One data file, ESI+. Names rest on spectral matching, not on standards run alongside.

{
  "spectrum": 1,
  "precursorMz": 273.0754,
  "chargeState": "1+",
  "data": [[199.075, 8, "C13H11O2+"], [203.070, 2, "C12H11O3+"], [217.086, 3, "C13H13O3+"], [227.070, 20, "C14H11O3+"], [231.065, 4, "C13H11O4+"], [245.080, 14, "C14H13O4+"], [255.065, 57, "C15H11O4+"], [256.068, 4], [273.075, 100, "precursor"]]
}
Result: The ion is C15H13O5+. It comes off at 4.1 min.

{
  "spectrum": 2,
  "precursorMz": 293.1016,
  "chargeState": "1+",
  "data": [[95.084, 9], [109.101, 7], [145.101, 7], [201.091, 6, "C13H13O2+"], [229.085, 24, "C14H13O3+"], [257.080, 100, "C15H13O4+"], [258.084, 8], [274.079, 8], [275.091, 35, "C15H15O5+"], [275.200, 19]]
}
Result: Level 3: C15H16O6 | [M+H]+ | Altenuene or isomer | COc1cc(O)c2c(c1)C1=CC(O)C(O)CC1(C)OC2=O. Belongs to Organoheterocyclic compounds / Benzopyrans. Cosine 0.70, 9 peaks. It comes off at 4.3 min.

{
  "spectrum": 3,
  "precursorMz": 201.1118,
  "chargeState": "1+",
  "data": [[79.054, 20, "C6H7+"], [93.070, 21, "C7H9+"], [109.101, 18, "C8H13+"], [119.085, 23, "C9H11+"], [121.101, 16, "C9H13+"], [137.096, 26, "C9H13O+"], [147.080, 26, "C10H11O+"], [165.091, 100, "C10H13O2+"], [183.102, 55, "C10H15O3+"], [201.112, 41, "precursor"]]
}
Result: The ion is C10H17O4+. It comes off at 4.3 min.

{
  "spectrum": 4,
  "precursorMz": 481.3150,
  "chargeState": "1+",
  "data": [[85.065, 49, "C5H9O+"], [113.060, 47, "C6H9O2+"], [267.174, 21], [285.184, 83], [303.195, 80, "C19H27O3+"], [315.231, 60, "C21H31O2+"], [405.263, 29, "C24H37O5+"], [445.294, 38, "C27H41O5+"], [463.304, 100, "C27H43O6+"], [481.316, 37, "precursor"]]
}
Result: The ion is C27H45O7+. Class: Steroids and steroid derivatives. It comes off at 4.3 min.

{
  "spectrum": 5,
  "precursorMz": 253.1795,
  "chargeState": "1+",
  "data": [[55.054, 14, "C4H7+"], [83.085, 30, "C6H11+"], [85.065, 8, "C5H9O+"], [95.049, 20, "C6H7O+"], [111.080, 7, "C7H11O+"], [113.059, 36, "C6H9O2+"], [121.101, 7, "C9H13+"], [141.054, 100, "C7H9O3+"], [161.132, 7, "C12H17+"], [253.179, 46, "precursor"]]
}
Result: The ion is C15H25O3+. It comes off at 4.3 min.

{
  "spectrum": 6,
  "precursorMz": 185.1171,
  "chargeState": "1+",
  "data": [[67.054, 27, "C5H7+"], [79.054, 14, "C6H7+"], [81.070, 96, "C6H9+"], [93.070, 19, "C7H9+"], [121.101, 100, "C9H13+"], [123.117, 34, "C9H15+"], [125.059, 15, "C7H9O2+"], [149.096, 23, "C10H13O+"], [167.106, 71, "C10H15O2+"], [185.117, 95, "precursor"]]
}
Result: Ion C10H17O3+, likely [M+H]+ of C10H16O3; structure open. It comes off at 4.4 min.

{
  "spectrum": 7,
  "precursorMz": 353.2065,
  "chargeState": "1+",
  "data": [[95.085, 44, "C7H11+"], [123.080, 100, "C8H11O+"], [140.070, 35, "C7H10NO2+"], [141.066, 39, "C6H9N2O2+"], [142.086, 28, "C7H12NO2+"], [165.127, 72, "C11H17O+"], [187.071, 16, "C7H11N2O4+"], [257.113, 19, "C11H17N2O5+"], [264.159, 53, "C15H22NO3+"], [353.206, 43, "precursor"]]
}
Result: The ion is C18H29N2O5+. It comes off at 4.0 min.

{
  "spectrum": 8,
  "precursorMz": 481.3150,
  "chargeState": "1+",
  "data": [[85.065, 30, "C5H9O+"], [159.117, 24, "C12H15+"], [255.174, 31, "C18H23O+"], [273.184, 90, "C18H25O2+"], [285.185, 30], [291.195, 42, "C18H27O3+"], [303.195, 24, "C19H27O3+"], [315.231, 28, "C21H31O2+"], [445.294, 100, "C27H41O5+"], [463.304, 100, "C27H43O6+"]]
}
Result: The ion is C27H45O7+. It comes off at 4.0 min.

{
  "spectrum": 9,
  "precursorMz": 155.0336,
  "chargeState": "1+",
  "data": [[81.033, 13, "C5H5O+"], [109.028, 60, "C6H5O2+"], [112.039, 7], [113.963, 5], [127.039, 59, "C6H7O3+"], [137.023, 100, "C7H5O3+"], [138.027, 6], [155.034, 11, "precursor"]]
}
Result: Ion C7H7O4+, likely [M+H]+ of C7H6O4; structure open. It comes off at 4.0 min.

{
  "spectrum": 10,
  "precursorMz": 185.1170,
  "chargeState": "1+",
  "data": [[67.054, 27, "C5H7+"], [79.054, 15, "C6H7+"], [81.070, 96, "C6H9+"], [93.070, 18, "C7H9+"], [121.101, 100, "C9H13+"], [123.117, 34, "C9H15+"], [125.059, 15, "C7H9O2+"], [149.096, 23, "C10H13O+"], [167.106, 68, "C10H15O2+"], [185.117, 92, "precursor"]]
}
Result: The ion is C10H17O3+. It comes off at 4.0 min.

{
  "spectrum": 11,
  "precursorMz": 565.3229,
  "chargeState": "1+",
  "data": [[86.096, 100, "C5H12N+"], [97.065, 11, "C6H9O+"], [154.049, 33, "C7H8NO3+"], [182.154, 35, "C11H20NO+"], [200.164, 12, "C11H22NO2+"], [203.139, 8, "C9H19N2O3+"], [210.148, 13, "C12H20NO2+"], [335.196, 87, "C18H27N2O4+"], [336.199, 9], [494.285, 13, "C25H40N3O7+"]]
}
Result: Ion C28H45N4O8+, likely [M+H]+ of C28H44N4O8; structure open. It comes off at 4.2 min.

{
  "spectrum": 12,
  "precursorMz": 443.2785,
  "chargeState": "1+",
  "data": [[97.065, 12, "C6H9O+"], [121.065, 11, "C8H9O+"], [283.169, 13, "C19H23O2+"], [311.200, 20, "C21H27O2+"], [389.246, 15, "C27H33O2+"], [407.257, 72, "C27H35O3+"], [408.261, 13], [425.268, 100, "C27H37O4+"], [426.271, 17], [443.280, 57, "precursor"]]
}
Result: The ion is C27H39O5+. It comes off at 4.4 min.

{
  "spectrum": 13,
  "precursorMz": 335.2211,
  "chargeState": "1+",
  "data": [[83.085, 27, "C6H11+"], [105.070, 28, "C8H9+"], [161.096, 30, "C11H13O+"], [185.096, 32], [187.111, 36, "C13H15O+"], [257.189, 90, "C18H25O+"], [281.189, 41, "C20H25O+"], [299.200, 83, "C20H27O2+"], [317.210, 95, "C20H29O3+"], [335.221, 100, "precursor"]]
}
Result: Level 4: C20H31O4+. It comes off at 4.3 min.

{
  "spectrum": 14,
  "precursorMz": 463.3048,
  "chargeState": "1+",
  "data": [[85.065, 38, "C5H9O+"], [113.060, 28, "C6H9O2+"], [269.190, 22, "C19H25O+"], [285.184, 36, "C19H25O2+"], [287.200, 24, "C19H27O2+"], [303.195, 35, "C19H27O3+"], [409.273, 23, "C27H37O3+"], [427.283, 35, "C27H39O4+"], [445.294, 100, "C27H41O5+"], [463.307, 58, "precursor"]]
}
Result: The ion is C27H43O6+. Class: Steroids and steroid derivatives. It comes off at 4.4 min.

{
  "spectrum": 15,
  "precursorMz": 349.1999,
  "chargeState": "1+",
  "data": [[185.096, 25, "C13H13O+"], [211.111, 28], [249.075, 18, "C13H13O5+"], [253.158, 89, "C18H21O+"], [271.169, 40, "C18H23O2+"], [277.070, 15], [301.179, 57, "C19H25O3+"], [313.179, 22, "C20H25O3+"], [331.189, 43, "C20H27O4+"], [349.199, 100, "precursor"]]
}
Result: The ion is C20H29O5+. It comes off at 3.9 min.

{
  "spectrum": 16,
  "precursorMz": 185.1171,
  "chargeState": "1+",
  "data": [[67.054, 26, "C5H7+"], [79.054, 15, "C6H7+"], [81.070, 99, "C6H9+"], [93.070, 18, "C7H9+"], [121.101, 100, "C9H13+"], [123.117, 34, "C9H15+"], [125.060, 14, "C7H9O2+"], [149.096, 23, "C10H13O+"], [167.106, 71, "C10H15O2+"], [185.117, 97, "precursor"]]
}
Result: Ion C10H17O3+, likely [M+H]+ of C10H16O3; structure open. It comes off at 4.2 min.

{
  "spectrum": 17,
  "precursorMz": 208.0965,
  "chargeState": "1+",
  "data": [[55.054, 30, "C4H7+"], [84.960, 69], [101.060, 68, "C5H9O2+"], [108.044, 100, "C6H6NO+"], [120.081, 45, "C8H10N+"], [122.060, 35, "C7H8NO+"], [143.997, 37], [177.088, 43], [180.102, 66, "C10H14NO2+"], [208.096, 47, "precursor"]]
}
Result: The ion is C11H14NO3+. It comes off at 3.7 min.
Chance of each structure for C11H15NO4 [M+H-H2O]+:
  5-[2-formyl-5-(hydroxymethyl)pyrrol-1-yl]pentanoic acid, O=Cc1ccc(CO)n1CCCCC(=O)O (in silico), p=0.13
  something else, p=0.87

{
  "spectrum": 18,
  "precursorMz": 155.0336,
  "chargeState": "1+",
  "data": [[53.039, 4, "C4H5+"], [72.081, 4], [81.033, 16, "C5H5O+"], [109.028, 69, "C6H5O2+"], [113.963, 9], [127.039, 61, "C6H7O3+"], [131.974, 6], [137.023, 100, "C7H5O3+"], [138.026, 6], [155.034, 12, "precursor"]]
}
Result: The ion is C7H7O4+. It comes off at 3.8 min.

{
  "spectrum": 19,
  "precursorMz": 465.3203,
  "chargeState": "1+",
  "data": [[85.065, 65, "C5H9O+"], [113.060, 62, "C6H9O2+"], [281.226, 39], [287.200, 28, "C19H27O2+"], [299.236, 49, "C21H31O+"], [305.210, 77, "C19H29O3+"], [411.289, 30, "C27H39O3+"], [429.299, 43, "C27H41O4+"], [447.309, 91, "C27H43O5+"], [465.320, 100, "precursor"]]
}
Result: The ion is C27H45O6+. Class: Steroids and steroid derivatives. It comes off at 3.9 min.

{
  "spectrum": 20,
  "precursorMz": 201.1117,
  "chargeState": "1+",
  "data": [[79.054, 18, "C6H7+"], [93.070, 20, "C7H9+"], [109.101, 17, "C8H13+"], [119.085, 23, "C9H11+"], [137.096, 25, "C9H13O+"], [145.101, 23], [147.080, 26, "C10H11O+"], [165.091, 100, "C10H13O2+"], [183.101, 58, "C10H15O3+"], [201.111, 44, "precursor"]]
}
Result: The ion is C10H17O4+. It comes off at 3.9 min.

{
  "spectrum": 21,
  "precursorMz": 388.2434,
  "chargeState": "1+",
  "data": [[97.101, 64, "C7H13+"], [125.096, 29, "C8H13O+"], [142.086, 22, "C7H12NO2+"], [159.076, 13, "C6H11N2O3+"], [167.143, 21, "C11H19O+"], [238.180, 11, "C14H24NO2+"], [266.175, 100, "C15H24NO3+"], [267.178, 11], [353.206, 11, "C18H29N2O5+"], [371.217, 39, "C18H31N2O6+"]]
}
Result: Ion C18H34N3O6+, likely [M+NH4]+ of C18H30N2O6; structure open. It comes off at 4.0 min.

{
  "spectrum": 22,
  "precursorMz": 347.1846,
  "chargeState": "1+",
  "data": [[163.072, 29], [225.127, 26, "C16H17O+"], [237.127, 24, "C17H17O+"], [251.142, 70, "C18H19O+"], [253.158, 20, "C18H21O+"], [269.153, 19, "C18H21O2+"], [281.153, 65, "C19H21O2+"], [299.163, 100, "C19H23O3+"], [329.174, 18, "C20H25O4+"], [347.183, 42, "precursor"]]
}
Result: The ion is C20H27O5+. It comes off at 4.1 min.

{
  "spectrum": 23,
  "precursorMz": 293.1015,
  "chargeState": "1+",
  "data": [[120.081, 30], [201.091, 9, "C13H13O2+"], [229.085, 31, "C14H13O3+"], [230.089, 8], [231.101, 8, "C14H15O3+"], [257.080, 100, "C15H13O4+"], [258.084, 29], [275.091, 32, "C15H15O5+"], [276.094, 10], [293.101, 9, "precursor"]]
}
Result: [M+H]+ of C15H16O6. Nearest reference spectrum Altenuene, COc1cc(O)c2c(c1)C1=CC(O)C(O)CC1(C)OC2=O; the fit is partial, so an isomer is as likely. Belongs to Organoheterocyclic compounds / Benzopyrans. It comes off at 4.0 min.

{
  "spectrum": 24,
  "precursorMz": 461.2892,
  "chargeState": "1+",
  "data": [[85.065, 27, "C5H9O+"], [113.059, 21, "C6H9O2+"], [267.174, 19, "C19H23O+"], [285.184, 41, "C19H25O2+"], [301.179, 22, "C19H25O3+"], [367.226, 20, "C24H31O3+"], [407.257, 36, "C27H35O3+"], [425.268, 72, "C27H37O4+"], [443.278, 70, "C27H39O5+"], [461.290, 100, "precursor"]]
}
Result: The ion is C27H41O6+. It comes off at 4.1 min.

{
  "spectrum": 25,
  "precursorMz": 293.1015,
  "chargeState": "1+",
  "data": [[201.091, 7, "C13H13O2+"], [211.075, 4, "C14H11O2+"], [213.091, 7, "C14H13O2+"], [229.085, 17, "C14H13O3+"], [233.080, 10], [239.070, 9, "C15H11O3+"], [257.080, 100, "C15H13O4+"], [258.084, 8], [275.091, 32, "C15H15O5+"], [275.200, 7]]
}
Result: [M+H]+ of C15H16O6. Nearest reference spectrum Altenuene, O=C1OC2(C)CC(O)C(O)C=C2c2cc(OC)cc(O)c21; the fit is partial, so an isomer is as likely. (Benzopyrans). It comes off at 3.8 min.

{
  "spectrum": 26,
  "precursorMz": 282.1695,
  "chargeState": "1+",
  "data": [[88.039, 95, "C3H6NO2+"], [95.085, 38, "C7H11+"], [123.080, 39, "C8H11O+"], [125.096, 48, "C8H13O+"], [141.091, 36, "C8H13O2+"], [165.127, 89, "C11H17O+"], [167.143, 51, "C11H19O+"], [173.059, 43], [177.088, 53], [282.169, 100, "precursor"]]
}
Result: The ion is C15H24NO4+. It comes off at 4.3 min.

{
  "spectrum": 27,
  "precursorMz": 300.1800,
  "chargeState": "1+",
  "data": [[57.070, 89, "C4H9+"], [72.081, 12, "C4H10N+"], [81.070, 22, "C6H9+"], [85.065, 18, "C5H9O+"], [90.055, 36, "C3H8NO2+"], [170.117, 40, "C9H16NO2+"], [183.138, 65, "C11H19O2+"], [198.112, 100, "C10H16NO3+"], [216.123, 34, "C10H18NO4+"], [272.091, 38]]
}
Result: The ion is C15H26NO5+. Class: Carboxylic acids and derivatives. It comes off at 4.1 min.

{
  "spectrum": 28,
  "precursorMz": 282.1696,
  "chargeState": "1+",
  "data": [[88.039, 100, "C3H6NO2+"], [95.085, 19, "C7H11+"], [109.101, 10, "C8H13+"], [111.080, 22, "C7H11O+"], [123.080, 30, "C8H11O+"], [125.096, 35, "C8H13O+"], [142.086, 14, "C7H12NO2+"], [165.127, 78, "C11H17O+"], [167.143, 48, "C11H19O+"], [282.169, 85, "precursor"]]
}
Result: The ion is C15H24NO4+. Class: Carboxylic acids and derivatives. It comes off at 3.9 min.

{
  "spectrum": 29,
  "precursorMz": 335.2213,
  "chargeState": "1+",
  "data": [[95.049, 23, "C6H7O+"], [113.071, 41], [123.080, 23, "C8H11O+"], [141.066, 57], [165.127, 24, "C11H17O+"], [257.080, 26], [287.200, 24, "C19H27O2+"], [299.200, 73, "C20H27O2+"], [317.210, 82, "C20H29O3+"], [335.221, 100, "precursor"]]
}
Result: The ion is C20H31O4+. It comes off at 3.9 min.

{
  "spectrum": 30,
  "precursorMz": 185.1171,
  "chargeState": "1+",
  "data": [[67.054, 26, "C5H7+"], [79.054, 15, "C6H7+"], [81.070, 99, "C6H9+"], [93.070, 19, "C7H9+"], [121.101, 100, "C9H13+"], [123.117, 34, "C9H15+"], [125.059, 16, "C7H9O2+"], [149.096, 24, "C10H13O+"], [167.106, 74, "C10H15O2+"], [185.117, 97, "precursor"]]
}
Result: Ion C10H17O3+, likely [M+H]+ of C10H16O3; structure open. It comes off at 3.8 min.

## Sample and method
Species: Alternaria
Instrument: Q Exactive
Time: 3 weeks
Method: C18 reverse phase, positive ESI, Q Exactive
Extract: ethyl acetate
Material: fungal culture extract
Title: Chemical and Genetic Fungal Diversity
